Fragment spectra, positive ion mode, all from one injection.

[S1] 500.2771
[129.055:192]
[131.086:206] "C10H11+"
[133.101:190] "C10H13+"
[145.100:237] "C11H13+"
[159.115:218] "C12H15+"
[173.133:188]
[201.162:194] "C15H21+"
[328.264:232] "C22H34NO+"
[359.256:1000] "C23H35O3+"
[360.260:380]
Call: LPE 20:5, C25H42NO7P, [M+H]+; lysophosphatidylethanolamine by its class-specific fragments. Double-bond position and branching are not determined. It comes off at 8.1 min.

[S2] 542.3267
[104.107:195] "C5H14NO+"
[125.000:79] "C2H6O4P+"
[184.075:1000] "C12H10NO+"
[185.076:64]
[524.314:42] "C28H47NO6P+ loss of H2O"
[542.325:185] "precursor"
Call: [M+H]+ of LPC 20:5, C28H48NO7P; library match, given at the level the spectrum supports. The chain is known only by its carbons and double bonds. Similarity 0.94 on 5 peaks. It comes off at 8.1 min.

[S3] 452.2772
[121.099:56]
[135.116:55] "C10H15+"
[155.009:47] "C3H8O5P+"
[181.025:42] "C5H10O5P+"
[184.074:63] "C12H10NO+"
[237.223:44]
[280.263:198] "C18H34NO+"
[281.266:43]
[311.257:1000] "C19H35O3+"
[312.261:274]
Call: The ion is C21H43NO7P+. It comes off at 8.1 min.

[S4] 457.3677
[121.100:764] "C9H13+"
[135.117:919] "C10H15+"
[147.117:806] "C11H15+"
[161.131:776] "C12H17+"
[173.132:775] "C13H17+"
[175.148:889] "C13H19+"
[177.163:866] "C13H21+"
[189.163:822] "C14H21+"
[245.190:1000] "C17H25O+"
[415.281:868]
Call: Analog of Soyaspongenol C (CC1(C)C=CC2(C)CCC3(C)C(=CCC4C5(C)CCC(O)C(C)(CO)C5CCC43C)C2C1); mass difference +15.9949, +O. (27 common, 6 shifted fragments) Ion C30H49O3+, neutral C30H48O3. Likely change: an extra oxygen (hydroxylated or oxidized form). The formula is firmer than the structure. It comes off at 8.2 min.

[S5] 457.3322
[145.100:260] "C11H13+"
[149.096:1000] "C10H13O+"
[175.148:344] "C13H19+"
[185.132:350] "C14H17+"
[187.148:392] "C14H19+"
[189.163:316] "C14H21+"
[199.148:246] "C15H19+"
[233.153:288] "C15H21O2+"
[411.325:275] "C28H43O2+ loss of CH2O2"
[439.319:301] "C29H43O3+ loss of H2O"
Call: Likely formula C29H44O4 ([M+H]+, ion C29H45O4+). It comes off at 8.4 min.
Structure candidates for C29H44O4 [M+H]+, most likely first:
- 30-Norhederagenin, C=C1CCC2(C(=O)O)CCC3(C)C(=CCC4C5(C)CCC(O)C(C)(CO)C5CCC43C)C2C1 0.11
- CC(C)=CCCC1=C2C(CC3(C)C2CC(O)C2C4(C)CCC(O)C(C)C4CCC23C)OC1=O 0.04
- something else 0.85

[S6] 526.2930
[104.106:309] "C5H14NO+"
[184.072:807] "C5H15NO4P+"
[186.078:255]
[216.064:246] "C12H10NO3+"
[339.288:594] "C21H39O3+"
[354.280:287]
[385.274:1000] "C25H37O3+"
[386.278:246]
[387.288:677] "C25H39O3+"
[481.234:294] "C25H38O7P+ loss of C2H7N"
Call: The ion is C27H45NO7P+. It comes off at 8.6 min.

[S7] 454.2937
[155.011:66] "C3H8O5P+"
[282.279:155] "C18H36NO+"
[283.281:46]
[313.274:1000] "C19H37O3+"
[314.277:228]
Call: lysophosphatidylethanolamine; LPE 16:0; C21H44NO7P; [M+H]+. It comes off at 8.6 min.

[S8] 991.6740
[104.107:164] "C5H14NO+"
[184.074:309] "C12H10NO+"
[478.330:78]
[496.343:1000]
[497.345:449]
[498.346:58]
[991.674:264] "precursor"
Call: The ion is C48H101N2O14P2+. It comes off at 8.7 min.

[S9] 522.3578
[125.000:140] "C2H6O4P+"
[184.076:1000] "C12H10NO+"
[185.077:141]
Call: The ion is C26H53NO7P+. It comes off at 8.8 min.

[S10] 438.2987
[155.010:65] "C3H8O5P+"
[266.284:1000] "C18H36N+"
[267.287:184]
[284.294:261] "C18H38NO+"
[285.297:51]
[364.261:70] "C18H39NO4P+ loss of C3H6O2"
[420.288:63] "C21H43NO5P+ loss of H2O"
[438.297:88] "precursor"
Call: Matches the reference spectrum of LPE O-16:1: C21H44NO6P, ion [M+H]+. The chain is known only by its carbons and double bonds. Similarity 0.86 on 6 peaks. It comes off at 8.9 min.

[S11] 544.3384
[104.107:276] "C5H14NO+"
[124.999:52]
[146.981:148] "C2H5NaO4P+"
[184.074:1000] "C12H10NO+"
[339.289:112] "C21H39O3+"
[485.264:594] "C23H43NaO7P+ loss of C3H9N"
[486.267:151]
[544.337:140] "precursor"
Call: The ion is C26H52NNaO7P+. It comes off at 8.9 min.

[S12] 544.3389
[104.107:311] "C5H14NO+"
[146.981:183] "C2H5NaO4P+"
[184.074:458] "C12H10NO+"
[339.290:149]
[485.265:1000] "C23H43NaO7P+ loss of C3H9N"
[486.267:202]
[487.270:41]
[544.338:152] "precursor"
Call: Likely formula C26H52NO7P ([M+Na]+, ion C26H52NNaO7P+). It comes off at 9.0 min.

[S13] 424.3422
[109.101:48] "C8H13+"
[144.102:162] "C7H14NO2+"
[145.101:50] "C11H13+"
[147.115:51]
[159.117:49] "C12H15+"
[184.074:44]
[205.157:62] "C14H21O+"
[245.225:38] "C18H29+"
[263.236:40] "C18H31O+"
[424.342:1000] "precursor"
Call: The ion is C25H46NO4+. It comes off at 9.0 min.

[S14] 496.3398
[104.106:189] "C5H14NO+"
[124.999:70] "C2H6O4P+"
[184.073:1000] "C5H15NO4P+"
[185.076:48]
[313.271:65] "C19H37O3+"
[478.327:41] "C24H49NO6P+ loss of H2O"
[496.340:109] "precursor"
Call: Fragments are those of a lysophosphatidylcholine. Mass fits LPC 16:0, C24H50NO7P, as [M+H]+. The spectrum gives chain length, not branching or attachment site. It comes off at 9.1 min.

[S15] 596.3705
[104.106:220] "C5H14NO+"
[124.999:44] "C2H6O4P+"
[146.981:78]
[184.073:1000] "C5H15NO4P+"
[185.076:64]
[535.279:364]
[536.281:122]
[578.361:64] "C32H53NO6P+ loss of H2O"
[594.351:102]
[596.368:186] "precursor"
Call: Lipid LPC 24:6 (C32H54NO7P, [M+H]+); chains and positions are not fixed. It comes off at 9.1 min.

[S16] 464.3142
[155.010:66] "C3H8O5P+"
[292.300:1000] "C20H38N+"
[293.303:229]
[310.310:285] "C20H40NO+"
[311.313:68]
[390.277:90] "C20H41NO4P+ loss of C3H6O2"
[446.301:53] "C23H45NO5P+ loss of H2O"
[464.313:122] "precursor"
Call: Likely formula C23H46NO6P ([M+H]+, ion C23H47NO6P+). Likely class: Glycerophospholipids. It comes off at 9.1 min.
Structure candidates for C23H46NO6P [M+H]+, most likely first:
- CCCCCC=CCC=CCCCCCCCCNCCOP(=O)(O)OCC(O)CO (in silico) 0.14
- something else 0.86

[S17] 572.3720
[104.106:177] "C5H14NO+"
[124.999:53] "C2H6O4P+"
[184.074:1000] "C12H10NO+"
[185.077:63]
[572.370:162] "precursor"
Call: lysophosphatidylcholine; LPC 22:4; C30H54NO7P; [M+H]+. Double-bond position and branching are not determined. It comes off at 9.1 min.

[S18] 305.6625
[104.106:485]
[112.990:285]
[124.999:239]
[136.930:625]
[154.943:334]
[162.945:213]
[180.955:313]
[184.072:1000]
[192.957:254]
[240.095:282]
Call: Unknown. It comes off at 9.1 min.

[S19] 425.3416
[95.086:418]
[109.101:450] "C8H13+"
[119.085:431] "C9H11+"
[147.117:400] "C11H15+"
[149.133:431] "C11H17+"
[161.132:418] "C12H17+"
[173.132:1000] "C13H17+"
[175.148:607] "C13H19+"
[187.149:423]
[189.162:969]
Call: The ion is C29H45O2+. It comes off at 9.2 min.

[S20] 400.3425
[121.099:21]
[135.116:30] "C10H15+"
[144.102:122] "C7H14NO2+"
[145.105:27]
[149.132:20] "C11H17+"
[239.237:82] "C16H31O+"
[257.248:31] "C16H33O2+"
[341.268:237] "C20H37O4+ loss of C3H9N"
[342.272:48]
[400.342:1000] "precursor"
Call: The ion is C23H46NO4+. It comes off at 9.2 min.

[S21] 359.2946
[95.084:482] "C7H11+"
[107.085:623] "C8H11+"
[109.100:447] "C8H13+"
[121.101:629] "C9H13+"
[135.116:917] "C10H15+"
[149.132:1000] "C11H17+"
[163.148:709] "C12H19+"
[195.137:480] "C12H19O2+"
[323.272:360] "C24H35+ loss of 2 H2O"
[359.293:598] "precursor"
Call: C24H40O3, seen as [M+H-H2O]+. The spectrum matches Lithocholic acid, CC(CCC(=O)O)C1CCC2C3CCC4CC(O)CCC4(C)C3CCC12C (MSI level 2). It comes off at 9.2 min.

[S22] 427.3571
[109.101:534] "C8H13+"
[133.102:590]
[147.117:570] "C11H15+"
[175.146:591]
[177.163:1000] "C13H21+"
[189.163:715] "C14H21+"
[201.164:512] "C15H21+"
[203.178:596] "C15H23+"
[215.179:492] "C16H23+"
[409.346:569] "C29H45O+ loss of H2O"
Call: The ion is C29H47O2+. It comes off at 9.3 min.

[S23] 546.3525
[104.106:254] "C5H14NO+"
[146.982:258] "C2H5NaO4P+"
[184.073:1000]
[341.305:218] "C21H41O3+"
[342.306:60]
[461.262:92] "C21H43NaO7P+ loss of C5H11N"
[485.263:200]
[487.276:193] "C23H45NaO7P+ loss of C3H9N"
[544.335:74]
[546.351:106] "precursor"
Call: The ion is C26H54NNaO7P+. It comes off at 9.3 min.

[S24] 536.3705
[104.106:149] "C5H14NO+"
[124.999:85] "C2H6O4P+"
[184.073:1000] "C5H15NO4P+"
[185.076:89]
[353.305:51] "C22H41O3+"
[365.301:47] "C23H41O3+"
[518.361:50] "C27H53NO6P+ loss of H2O"
[536.369:226] "precursor"
Call: LPC 19:1, C27H54NO7P, [M+H]+; lysophosphatidylcholine by its class-specific fragments. It comes off at 9.3 min.

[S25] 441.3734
[133.101:527] "C10H13+"
[135.116:637] "C10H15+"
[149.132:588] "C11H17+"
[161.132:820] "C12H17+"
[163.147:1000] "C12H19+"
[175.148:622] "C13H19+"
[189.163:579] "C14H21+"
[203.179:774] "C15H23+"
[215.179:637] "C16H23+"
[229.195:682] "C17H25+"
Call: [M+H]+, C30H48O2, CC1(C)C=CC2(C)CCC3(C)C(=CCC4C5(C)CCC(O)C(C)(CO)C5CCC43C)C2C1, Soyaspongenol C [level 2] Isomers are not excluded. It comes off at 9.4 min.

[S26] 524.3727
[104.107:180] "C5H14NO+"
[125.000:57] "C2H6O4P+"
[184.074:1000] "C12H10NO+"
[185.077:59]
[341.304:77] "C21H41O3+"
[506.360:43] "C26H53NO6P+ loss of H2O"
[524.371:174] "precursor"
Call: The ion is C26H55NO7P+. It comes off at 9.4 min.

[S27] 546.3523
[104.107:264] "C5H14NO+"
[146.981:218] "C2H5NaO4P+"
[184.073:216]
[341.304:212] "C21H41O3+"
[342.309:56]
[485.262:66]
[487.279:1000] "C23H45NaO7P+ loss of C3H9N"
[488.282:241]
[489.285:53]
[546.351:277] "precursor"
Call: Tentative: LPC 18:0 (C26H54NO7P, [M+Na]+). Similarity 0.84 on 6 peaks. It comes off at 9.4 min.

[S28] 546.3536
[104.107:264] "C5H14NO+"
[146.981:204] "C2H5NaO4P+"
[184.074:92]
[341.304:185] "C21H41O3+"
[342.307:50]
[487.280:1000] "C23H45NaO7P+ loss of C3H9N"
[488.281:259]
[546.352:172] "precursor"
Call: LPC 18:0, C26H54NO7P, [M+Na]+ (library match). Branching and the place of the chain on the backbone are not determined. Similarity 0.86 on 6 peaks. It comes off at 9.4 min.

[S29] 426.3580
[107.085:38] "C8H11+"
[109.100:34]
[121.102:42] "C9H13+"
[135.116:76] "C10H15+"
[144.101:166] "C7H14NO2+"
[149.134:48]
[255.157:47] "C14H23O4+"
[265.252:44] "C18H33O+"
[367.284:108] "C22H39O4+ loss of C3H9N"
[426.358:1000] "precursor"
Call: The ion is C25H48NO4+. It comes off at 9.4 min.

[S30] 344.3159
[95.084:88]
[109.101:87] "C8H13+"
[254.284:181] "C17H36N+ loss of C3H6O3"
[266.284:1000] "C18H36N+ loss of C2H6O3"
[267.287:163]
[284.294:655] "C18H38NO+ loss of C2H4O2"
[285.297:71]
[308.294:193] "C20H38NO+ loss of 2 H2O"
[326.306:450] "C20H40NO2+ loss of H2O"
[327.308:86]
Call: Lipid Cer 20:0;O2 (C20H41NO3, [M+H]+); chains and positions are not fixed. It comes off at 9.6 min.

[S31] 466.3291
[155.010:65] "C3H8O5P+"
[294.315:1000] "C20H40N+"
[295.318:225]
[312.325:221] "C20H42NO+"
[313.327:49]
[392.293:59]
[448.318:54] "C23H47NO5P+ loss of H2O"
[466.328:109] "precursor"
Call: Likely formula C23H48NO6P ([M+H]+, ion C23H49NO6P+). It comes off at 9.6 min.
Structure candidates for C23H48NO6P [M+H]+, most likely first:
- CCCCCCCCC=CCCCCCCCCNCCOP(=O)(O)OCC(O)CO (in silico) 0.09
- something else 0.91

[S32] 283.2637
[97.064:377] "C6H9O+"
[107.085:960] "C8H11+"
[109.100:339] "C8H13+"
[121.100:765] "C9H13+"
[135.117:1000] "C10H15+"
[139.110:381] "C9H15O+"
[149.132:657] "C11H17+"
[153.126:421] "C10H17O+"
[163.146:370]
[177.163:512]
Call: Likely formula C18H34O2 ([M+H]+, ion C18H35O2+). It comes off at 9.6 min.

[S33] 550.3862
[104.107:147] "C5H14NO+"
[124.999:69] "C2H6O4P+"
[184.073:1000] "C5H15NO4P+"
[185.076:58]
[532.374:56] "C28H55NO6P+ loss of H2O"
[550.386:227] "precursor"
Call: lysophosphatidylcholine; LPC 20:1; C28H56NO7P; [M+H]+. The chain is known only by its carbons and double bonds. It comes off at 9.7 min.

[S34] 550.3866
[104.106:183] "C5H14NO+"
[124.999:44] "C2H6O4P+"
[184.074:1000] "C5H15NO4P+"
[185.075:58]
[196.112:67] "C14H14N+"
[258.111:44]
[317.179:55]
[372.241:63]
[532.375:56] "C28H55NO6P+ loss of H2O"
[550.386:197] "precursor"
Call: [M+H]+ of LPC 20:1, C28H56NO7P (rule-based lipid annotation). It comes off at 9.7 min.

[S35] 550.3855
[104.106:191] "C5H14NO+"
[124.999:50] "C2H6O4P+"
[131.002:53]
[184.073:1000] "C5H15NO4P+"
[185.075:81]
[196.109:85] "C7H19NO3P+"
[317.178:43]
[372.240:42]
[550.384:182] "precursor"
Call: Lipid: LPC 20:1 (C28H56NO7P, [M+H]+). Double-bond position and branching are not determined. It comes off at 9.7 min.

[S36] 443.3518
[119.085:221] "C9H11+"
[133.101:234] "C10H13+"
[147.116:269] "C11H15+"
[163.147:195] "C12H19+"
[175.148:391] "C13H19+"
[177.164:1000] "C13H21+"
[178.166:209]
[189.163:745] "C14H21+"
[203.179:296] "C15H23+"
[397.345:282] "C28H45O+ loss of CH2O2"
Call: The ion is C29H47O3+. It comes off at 9.9 min.
Structure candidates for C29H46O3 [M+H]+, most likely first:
- CC(=O)C1CCC2(C=O)CCC3(C)C(CCC4C5(C)CCC(O)C(C)(C)C5CCC43C)C12 0.18
- C=C(C)C1CCC2(C(=O)O)CCC3C(CCC4C3(C)CCC3C(C)(C)C(O)CCC34C)C12 0.08
- something else 0.74

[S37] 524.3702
[104.106:142] "C5H14NO+"
[125.000:63] "C2H6O4P+"
[184.073:1000] "C5H15NO4P+"
[185.076:69]
[258.108:44] "C8H21NO6P+"
[341.304:109] "C21H41O3+"
[522.357:67]
[524.366:153] "precursor"
Call: LPC 18:0, C26H54NO7P, [M+H]+; lysophosphatidylcholine by its class-specific fragments. The spectrum gives chain length, not branching or attachment site. It comes off at 9.9 min.

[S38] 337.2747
[95.085:467] "C7H11+"
[105.070:160] "C8H9+"
[107.085:216] "C8H11+"
[109.100:268] "C8H13+"
[121.100:186] "C9H13+"
[123.116:196] "C9H15+"
[133.100:361] "C10H13+"
[147.118:224]
[161.133:189]
[337.273:1000] "precursor"
Call: The ion is C21H37O3+. It comes off at 10.1 min.

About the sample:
Species: Mus musculus
MS platform: maXis
Preparation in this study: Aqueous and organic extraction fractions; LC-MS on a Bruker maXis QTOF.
Sample: extract: aqueous
Data set: Mouse dataset
Accession: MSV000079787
